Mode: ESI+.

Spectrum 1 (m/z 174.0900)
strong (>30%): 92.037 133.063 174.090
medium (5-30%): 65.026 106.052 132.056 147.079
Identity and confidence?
No annotation. Elutes at 11.0 min.

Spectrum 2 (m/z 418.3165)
strong (>30%): 83.085 [C6H11+] 97.101 [C7H13+] 125.096 [C8H13O+] 189.112 [C9H17O4+] 203.128 [C10H19O4+] 245.175 [C13H25O4+ loss of C9H19NO2] 259.190 [C14H27O4+ loss of C8H17NO2]
medium (5-30%): 69.070 [C5H9+] 95.085 [C7H11+] 107.085 [C8H11+] 111.080 [C7H11O+] 121.101 [C9H13+] 135.117 [C10H15+] 139.075 [C8H11O2+] 139.112 [C9H15O+] 143.106 [C8H15O2+] 149.132 [C11H17+] 153.091 [C9H13O2+] 157.086 [C8H13O3+] 157.122 [C9H17O2+] 163.148 [C12H19+] 167.143 [C11H19O+] 217.143 [C11H21O4+] 231.159 [C12H23O4+ loss of C10H21NO2] 277.216 305.211 [C19H29O3+ loss of C3H15NO3] 337.237 [C20H33O4+ loss of C2H11NO2] 387.274 [C21H39O6+ loss of CH5N]
What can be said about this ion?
C22H44NO6+; most likely C22H40O6 as [M+NH4]+. No structure assigned. Class: Fatty Acyls. Elutes at 11.0 min.

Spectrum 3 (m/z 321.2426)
strong (>30%): 95.085 [C7H11+] 321.242 [precursor]
medium (5-30%): 67.054 [C5H7+] 69.070 [C5H9+] 79.054 [C6H7+] 81.070 [C6H9+] 83.049 [C5H7O+] 83.085 [C6H11+] 93.070 [C7H9+] 97.064 [C6H9O+] 97.101 [C7H13+] 107.085 [C8H11+] 109.101 [C8H13+] 113.059 [C6H9O2+] 119.085 [C9H11+] 121.101 [C9H13+] 123.117 [C9H15+ loss of C11H18O3] 125.059 [C7H9O2+ loss of C13H24O] 133.101 [C10H13+ loss of C10H20O3] 135.117 [C10H15+ loss of C10H18O3] 137.132 [C10H17+ loss of C10H16O3] 147.117 [C11H15+ loss of C9H18O3] 149.132 [C11H17+ loss of C9H16O3] 251.237 265.252 289.216 [C19H29O2+ loss of CH4O] 293.247 303.232
Best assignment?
Level 3: related to FA 18:3 methyl ester, with +CO (+27.9949 Da). That gives C20H32O3 ([M+H]+). The link is tentative. Elutes at 11.1 min.

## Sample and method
Acquired on: Orbitrap Fusion Lumos
Material: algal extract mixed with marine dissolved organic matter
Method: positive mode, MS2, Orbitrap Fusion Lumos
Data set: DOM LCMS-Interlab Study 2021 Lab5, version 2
